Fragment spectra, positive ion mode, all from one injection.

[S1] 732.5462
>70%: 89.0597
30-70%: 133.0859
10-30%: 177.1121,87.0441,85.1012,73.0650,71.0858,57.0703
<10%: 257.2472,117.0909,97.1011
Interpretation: C36H78NO13+; most likely C36H74O13 as [M+NH4]+. No structure assigned. Class: Organooxygen compounds. Estimated probability 0.91. RT 6.9 min.
Annotated peaks: 177.1121 = C8H17O4+; 133.0859 = C6H13O3+; 117.0909 = C6H13O2+; 89.0597 = C4H9O2+; 87.0441 = C4H7O2+; 85.1012 = C6H13+; 73.0650 = C4H9O+; 71.0858 = C5H11+; 57.0703 = C4H9+
Structure candidates for C36H74O13 [M+NH4]+, most likely first: 0.46 CCCCCCCCCCCCOCCOCCOCCOCCOCCOCCOCCOCCOCCOCCOCCOCCO; 0.54 something else

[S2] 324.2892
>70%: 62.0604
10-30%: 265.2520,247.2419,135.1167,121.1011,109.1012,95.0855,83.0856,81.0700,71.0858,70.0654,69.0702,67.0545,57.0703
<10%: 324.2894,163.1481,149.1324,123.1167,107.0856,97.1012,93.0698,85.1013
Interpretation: Fragments are those of a N-acylethanolamine. Mass fits NAE 18:2, C20H37NO2, as [M+H]+. Double-bond position and branching are not determined. RT 6.9 min.
Annotated peaks: 324.2894 = C20H38NO2+ precursor; 265.2520 = C18H33O+; 247.2419 = C18H31+; 163.1481 = C12H19+; 149.1324 = C11H17+; 135.1167 = C10H15+; 123.1167 = C9H15+; 121.1011 = C9H13+; 109.1012 = C8H13+; 107.0856 = C8H11+; 97.1012 = C7H13+; 95.0855 = C7H11+; 93.0698 = C7H9+; 85.1013 = C6H13+; 83.0856 = C6H11+; 81.0700 = C6H9+; 71.0858 = C5H11+; 70.0654 = C4H8N+; 69.0702 = C5H9+; 67.0545 = C5H7+; 62.0604 = C2H8NO+; 57.0703 = C4H9+

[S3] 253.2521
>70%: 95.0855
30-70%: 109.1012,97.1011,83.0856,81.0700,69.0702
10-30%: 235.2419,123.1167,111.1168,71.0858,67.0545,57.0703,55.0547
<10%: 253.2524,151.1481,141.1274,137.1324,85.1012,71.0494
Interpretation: Composition C17H33O+; not identified further. Estimated probability 1.00. RT 6.9 min.
Annotated peaks: 253.2524 = C17H33O+ precursor; 235.2419 = C17H31+; 151.1481 = C11H19+; 137.1324 = C10H17+; 123.1167 = C9H15+; 111.1168 = C8H15+; 109.1012 = C8H13+; 97.1011 = C7H13+; 95.0855 = C7H11+; 85.1012 = C6H13+; 83.0856 = C6H11+; 81.0700 = C6H9+; 71.0858 = C5H11+; 71.0494 = C4H7O+; 69.0702 = C5H9+; 67.0545 = C5H7+; 57.0703 = C4H9+; 55.0547 = C4H7+

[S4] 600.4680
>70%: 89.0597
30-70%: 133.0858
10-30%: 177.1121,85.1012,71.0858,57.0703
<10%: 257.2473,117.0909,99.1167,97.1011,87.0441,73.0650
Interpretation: C30H62O10, seen as [M+NH4]+. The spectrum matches Polidocanol, CCCCCCCCCCCCOCCOCCOCCOCCOCCOCCOCCOCCOCCO (MSI level 2). Chain, branch and double-bond positions are not determined. Compound class: Organooxygen compounds. RT 6.9 min.
Annotated peaks: 257.2473 = C16H33O2+; 177.1121 = C8H17O4+; 133.0858 = C6H13O3+; 117.0909 = C6H13O2+; 99.1167 = C7H15+; 97.1011 = C7H13+; 89.0597 = C4H9O2+; 87.0441 = C4H7O2+; 85.1012 = C6H13+; 73.0650 = C4H9O+; 71.0858 = C5H11+; 57.0703 = C4H9+

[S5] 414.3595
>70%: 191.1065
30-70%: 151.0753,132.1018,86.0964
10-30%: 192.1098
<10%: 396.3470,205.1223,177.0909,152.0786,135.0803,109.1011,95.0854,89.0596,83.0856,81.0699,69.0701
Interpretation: Composition C24H48NO4+; not identified further. Class: Carboxylic acids and derivatives. Estimated probability 0.95. RT 7.0 min.
Annotated peaks: 396.3470 = C24H46NO3+; 205.1223 = C13H17O2+; 191.1065 = C12H15O2+; 177.0909 = C11H13O2+; 151.0753 = C9H11O2+; 132.1018 = C6H14NO2+; 95.0854 = C7H11+; 86.0964 = C5H12N+; 81.0699 = C6H9+; 69.0701 = C5H9+

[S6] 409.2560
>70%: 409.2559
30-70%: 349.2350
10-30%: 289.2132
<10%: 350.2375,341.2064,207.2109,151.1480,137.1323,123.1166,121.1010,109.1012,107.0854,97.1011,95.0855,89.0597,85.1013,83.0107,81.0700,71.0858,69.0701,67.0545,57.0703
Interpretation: C21H38NaO6+; most likely C21H38O6 as [M+Na]+. No structure assigned. Estimated probability 0.99. RT 7.0 min.
Annotated peaks: 409.2559 = C21H38NaO6+ precursor; 349.2350 = C19H34NaO4+; 289.2132 = C17H30NaO2+; 151.1480 = C11H19+; 137.1323 = C10H17+; 123.1166 = C9H15+; 109.1012 = C8H13+; 95.0855 = C7H11+; 85.1013 = C6H13+; 83.0107 = C2H4NaO2+; 81.0700 = C6H9+; 71.0858 = C5H11+; 69.0701 = C5H9+; 67.0545 = C5H7+; 57.0703 = C4H9+

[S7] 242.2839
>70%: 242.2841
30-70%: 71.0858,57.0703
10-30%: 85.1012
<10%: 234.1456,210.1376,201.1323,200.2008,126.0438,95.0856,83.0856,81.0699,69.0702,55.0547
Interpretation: Composition C16H36N+; not identified further. Class: Organonitrogen compounds. Estimated probability 1.00. RT 7.0 min.
Annotated peaks: 242.2841 = C16H36N+ precursor; 85.1012 = C6H13+; 71.0858 = C5H11+; 69.0702 = C5H9+; 57.0703 = C4H9+

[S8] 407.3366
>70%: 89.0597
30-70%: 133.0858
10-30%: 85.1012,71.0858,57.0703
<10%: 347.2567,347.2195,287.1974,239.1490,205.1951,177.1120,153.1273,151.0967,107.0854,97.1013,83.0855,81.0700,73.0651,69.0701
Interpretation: Formula C22H46O6, ion [M+H]+. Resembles Laureth-5 (CCCCCCCCCCCCOCCOCCOCCOCCOCCO) but not peak for peak; possibly an isomer. Chain isomers are possible. Belongs to Organic oxygen compounds > Organooxygen compounds. RT 7.0 min.
Annotated peaks: 239.1490 = C10H23O6+; 151.0967 = C6H15O4+; 97.1013 = C7H13+; 85.1012 = C6H13+; 83.0855 = C6H11+; 73.0651 = C4H9O+; 71.0858 = C5H11+; 69.0701 = C5H9+; 57.0703 = C4H9+

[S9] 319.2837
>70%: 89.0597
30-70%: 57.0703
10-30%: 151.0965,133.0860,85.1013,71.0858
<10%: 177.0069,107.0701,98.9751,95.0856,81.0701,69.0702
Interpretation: Neutral formula C18H38O4 ([M+H]+); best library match Triethylene Glycol Monododecyl Ether, SMILES CCCCCCCCCCCCOCCOCCOCCO. Chain, branch and double-bond positions are not determined. RT 7.0 min.
Annotated peaks: 151.0965 = C6H15O4+; 107.0701 = C4H11O3+; 85.1013 = C6H13+; 71.0858 = C5H11+; 57.0703 = C4H9+

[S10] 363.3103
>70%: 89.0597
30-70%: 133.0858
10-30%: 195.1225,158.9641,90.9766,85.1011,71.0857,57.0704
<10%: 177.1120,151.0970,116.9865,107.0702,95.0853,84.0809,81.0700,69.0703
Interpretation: Formula C20H42O5, ion [M+H]+. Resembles 3,6,9,12-Tetraoxatetracosan-1-ol (CCCCCCCCCCCCOCCOCCOCCOCCO) but not peak for peak; possibly an isomer. Chain isomers are possible. RT 7.0 min.
Annotated peaks: 195.1225 = C8H19O5+; 151.0970 = C6H15O4+; 107.0702 = C4H11O3+; 85.1011 = C6H13+; 71.0857 = C5H11+; 69.0703 = C5H9+; 57.0704 = C4H9+

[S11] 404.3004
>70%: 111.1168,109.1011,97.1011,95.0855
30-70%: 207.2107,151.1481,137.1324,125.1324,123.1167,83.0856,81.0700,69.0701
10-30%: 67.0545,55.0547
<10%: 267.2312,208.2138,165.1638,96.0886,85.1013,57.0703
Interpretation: C21H42NO6+; most likely C21H38O6 as [M+NH4]+. No structure assigned. Estimated probability 0.98. RT 7.0 min.
Annotated peaks: 267.2312 = C17H31O2+; 207.2107 = C15H27+; 165.1638 = C12H21+; 151.1481 = C11H19+; 137.1324 = C10H17+; 125.1324 = C9H17+; 123.1167 = C9H15+; 111.1168 = C8H15+; 109.1011 = C8H13+; 97.1011 = C7H13+; 95.0855 = C7H11+; 83.0856 = C6H11+; 81.0700 = C6H9+; 69.0701 = C5H9+; 67.0545 = C5H7+; 57.0703 = C4H9+; 55.0547 = C4H7+

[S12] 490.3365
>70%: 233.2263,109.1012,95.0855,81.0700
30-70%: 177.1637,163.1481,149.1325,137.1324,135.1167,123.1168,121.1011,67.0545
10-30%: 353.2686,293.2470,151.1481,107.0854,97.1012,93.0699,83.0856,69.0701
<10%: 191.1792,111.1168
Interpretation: C25H48NO8+; most likely C25H44O8 as [M+NH4]+. No structure assigned. Class: Carboxylic acids and derivatives. Estimated probability 0.98. RT 7.0 min.
Annotated peaks: 353.2686 = C21H37O4+; 293.2470 = C19H33O2+; 233.2263 = C17H29+; 191.1792 = C14H23+; 177.1637 = C13H21+; 163.1481 = C12H19+; 151.1481 = C11H19+; 149.1325 = C11H17+; 137.1324 = C10H17+; 135.1167 = C10H15+; 123.1168 = C9H15+; 121.1011 = C9H13+; 111.1168 = C8H15+; 109.1012 = C8H13+; 107.0854 = C8H11+; 97.1012 = C7H13+; 95.0855 = C7H11+; 93.0699 = C7H9+; 83.0856 = C6H11+; 81.0700 = C6H9+; 69.0701 = C5H9+; 67.0545 = C5H7+

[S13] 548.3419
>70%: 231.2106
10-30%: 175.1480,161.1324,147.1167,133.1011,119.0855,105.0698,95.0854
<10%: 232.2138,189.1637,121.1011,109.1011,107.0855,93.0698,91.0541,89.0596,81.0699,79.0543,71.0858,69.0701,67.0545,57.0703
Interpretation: Tentative composition C27H50NO10+. Estimated probability 0.56. RT 7.0 min.
Annotated peaks: 231.2106 = C17H27+; 175.1480 = C13H19+; 161.1324 = C12H17+; 147.1167 = C11H15+; 133.1011 = C10H13+; 121.1011 = C9H13+; 119.0855 = C9H11+; 109.1011 = C8H13+; 107.0855 = C8H11+; 105.0698 = C8H9+; 95.0854 = C7H11+; 93.0698 = C7H9+; 91.0541 = C7H7+; 89.0596 = C4H9O2+; 81.0699 = C6H9+; 79.0543 = C6H7+; 71.0858 = C5H11+; 69.0701 = C5H9+; 67.0545 = C5H7+

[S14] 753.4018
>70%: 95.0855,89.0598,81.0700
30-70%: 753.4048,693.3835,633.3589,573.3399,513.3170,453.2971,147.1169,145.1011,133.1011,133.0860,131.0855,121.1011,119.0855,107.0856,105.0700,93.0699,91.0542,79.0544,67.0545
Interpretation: Formula only (level 4): C39H60O14, [M+H]+. RT 7.1 min.
Annotated peaks: 753.4048 = C39H61O14+ precursor; 693.3835 = C37H57O12+; 573.3399 = C33H49O8+; 147.1169 = C11H15+; 145.1011 = C11H13+; 133.1011 = C10H13+; 133.0860 = C6H13O3+; 131.0855 = C10H11+; 121.1011 = C9H13+; 119.0855 = C9H11+; 107.0856 = C8H11+; 105.0700 = C8H9+; 95.0855 = C7H11+; 93.0699 = C7H9+; 91.0542 = C7H7+; 89.0598 = C4H9O2+; 81.0700 = C6H9+; 79.0544 = C6H7+; 67.0545 = C5H7+

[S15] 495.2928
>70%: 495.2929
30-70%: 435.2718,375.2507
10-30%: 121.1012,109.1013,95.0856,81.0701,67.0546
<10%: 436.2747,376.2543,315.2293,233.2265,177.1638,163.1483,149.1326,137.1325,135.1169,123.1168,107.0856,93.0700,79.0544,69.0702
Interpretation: C25H44NaO8+; most likely C25H44O8 as [M+Na]+. No structure assigned. Class: Carboxylic acids and derivatives. Estimated probability 0.97. RT 7.2 min.
Annotated peaks: 495.2929 = C25H44NaO8+ precursor; 435.2718 = C23H40NaO6+; 375.2507 = C21H36NaO4+; 315.2293 = C19H32NaO2+; 233.2265 = C17H29+; 177.1638 = C13H21+; 163.1483 = C12H19+; 149.1326 = C11H17+; 137.1325 = C10H17+; 135.1169 = C10H15+; 123.1168 = C9H15+; 121.1012 = C9H13+; 109.1013 = C8H13+; 107.0856 = C8H11+; 95.0856 = C7H11+; 93.0700 = C7H9+; 81.0701 = C6H9+; 79.0544 = C6H7+; 69.0702 = C5H9+; 67.0546 = C5H7+

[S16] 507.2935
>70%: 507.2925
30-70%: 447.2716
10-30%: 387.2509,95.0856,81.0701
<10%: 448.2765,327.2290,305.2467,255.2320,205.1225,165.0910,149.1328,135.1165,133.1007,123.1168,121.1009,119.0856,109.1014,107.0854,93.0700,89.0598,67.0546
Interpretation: C26H44NaO8+; most likely C26H44O8 as [M+Na]+. No structure assigned. Estimated probability 0.97. RT 7.2 min.
Annotated peaks: 507.2925 = C26H44NaO8+ precursor; 447.2716 = C24H40NaO6+; 387.2509 = C22H36NaO4+; 327.2290 = C20H32NaO2+; 305.2467 = C20H33O2+; 255.2320 = C16H31O2+; 205.1225 = C13H17O2+; 165.0910 = C10H13O2+; 149.1328 = C11H17+; 135.1165 = C10H15+; 133.1007 = C10H13+; 123.1168 = C9H15+; 121.1009 = C9H13+; 119.0856 = C9H11+; 109.1014 = C8H13+; 107.0854 = C8H11+; 95.0856 = C7H11+; 93.0700 = C7H9+; 89.0598 = C4H9O2+; 81.0701 = C6H9+; 67.0546 = C5H7+

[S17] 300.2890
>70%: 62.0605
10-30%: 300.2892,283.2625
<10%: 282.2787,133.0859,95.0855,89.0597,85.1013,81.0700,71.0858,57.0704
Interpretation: Palmitoylethanolamide, C18H37NO2, [M+H]+, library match (level 2). SMILES CCCCCCCCCCCCCCCC(=O)NCCO Branching and double-bond position are not determined by this spectrum. Class: Organic acids and derivatives / Carboximidic acids and derivatives. RT 7.2 min.
Annotated peaks: 300.2892 = C18H38NO2+ precursor; 283.2625 = C18H35O2+; 282.2787 = C18H36NO+; 95.0855 = C7H11+; 85.1013 = C6H13+; 81.0700 = C6H9+; 71.0858 = C5H11+; 62.0605 = C2H8NO+; 57.0704 = C4H9+

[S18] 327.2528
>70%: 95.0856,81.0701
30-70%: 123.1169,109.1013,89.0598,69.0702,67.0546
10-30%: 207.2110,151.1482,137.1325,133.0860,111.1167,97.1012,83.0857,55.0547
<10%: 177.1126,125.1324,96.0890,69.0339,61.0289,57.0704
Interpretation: C19H35O4+; most likely C19H34O4 as [M+H]+. No structure assigned. Estimated probability 0.94. RT 7.2 min.
Annotated peaks: 207.2110 = C15H27+; 151.1482 = C11H19+; 137.1325 = C10H17+; 125.1324 = C9H17+; 123.1169 = C9H15+; 111.1167 = C8H15+; 109.1013 = C8H13+; 97.1012 = C7H13+; 95.0856 = C7H11+; 83.0857 = C6H11+; 81.0701 = C6H9+; 69.0702 = C5H9+; 67.0546 = C5H7+; 61.0289 = C2H5O2+; 57.0704 = C4H9+; 55.0547 = C4H7+

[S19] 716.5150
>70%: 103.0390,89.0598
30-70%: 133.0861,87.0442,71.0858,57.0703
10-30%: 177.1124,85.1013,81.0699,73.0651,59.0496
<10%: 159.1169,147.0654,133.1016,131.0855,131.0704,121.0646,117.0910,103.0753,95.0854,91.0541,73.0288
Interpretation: C35H74NO13+; most likely C35H70O13 as [M+NH4]+. No structure assigned. Estimated probability 0.91. RT 7.3 min.
Annotated peaks: 177.1124 = C8H17O4+; 159.1169 = C12H15+; 147.0654 = C6H11O4+; 133.1016 = C10H13+; 133.0861 = C6H13O3+; 131.0855 = C10H11+; 131.0704 = C6H11O3+; 121.0646 = C8H9O+; 117.0910 = C6H13O2+; 103.0753 = C5H11O2+; 103.0390 = C4H7O3+; 95.0854 = C7H11+; 91.0541 = C7H7+; 89.0598 = C4H9O2+; 87.0442 = C4H7O2+; 85.1013 = C6H13+; 81.0699 = C6H9+; 73.0651 = C4H9O+; 73.0288 = C3H5O2+; 71.0858 = C5H11+; 59.0496 = C3H7O+; 57.0703 = C4H9+
Structure candidates for C35H70O13 [M+NH4]+, most likely first: 0.49 CCCCCCCCCCCCCOCCOCCOCCOCCOCCOCCOCCOCCOCCOCCOCC(=O)O; 0.51 something else

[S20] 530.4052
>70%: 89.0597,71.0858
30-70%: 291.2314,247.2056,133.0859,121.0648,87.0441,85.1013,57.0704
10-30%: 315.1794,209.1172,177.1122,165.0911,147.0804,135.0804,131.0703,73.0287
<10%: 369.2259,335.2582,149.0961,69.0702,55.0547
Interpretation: C29H56NO7+; most likely C29H52O7 as [M+NH4]+. No structure assigned. Estimated probability 0.98. RT 7.3 min.
Annotated peaks: 315.1794 = C16H27O6+; 291.2314 = C19H31O2+; 247.2056 = C17H27O+; 209.1172 = C12H17O3+; 165.0911 = C10H13O2+; 149.0961 = C10H13O+; 147.0804 = C10H11O+; 135.0804 = C9H11O+; 131.0703 = C6H11O3+; 121.0648 = C8H9O+; 87.0441 = C4H7O2+; 85.1013 = C6H13+; 73.0287 = C3H5O2+; 71.0858 = C5H11+; 69.0702 = C5H9+; 57.0704 = C4H9+; 55.0547 = C4H7+
Structure candidates for C29H52O7 [M+NH4]+, most likely first: 0.06 CCCCCCCCCc1ccc(OCCOCCOCCOCCOCCOCCOCC)cc1; 0.05 CCCCCCCCCCCc1ccc(OCCOCCOCCOCCOCCOCCO)cc1 (in silico); 0.89 something else

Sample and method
Organism: Homo sapiens
Instrument: Q Exactive
Study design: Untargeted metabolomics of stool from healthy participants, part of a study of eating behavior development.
Method: C18 RP-UHPLC, Q Exactive, positive mode
Clinical group: healthy
Extract: ethanol-water (9:1)
Material: stool
Dataset: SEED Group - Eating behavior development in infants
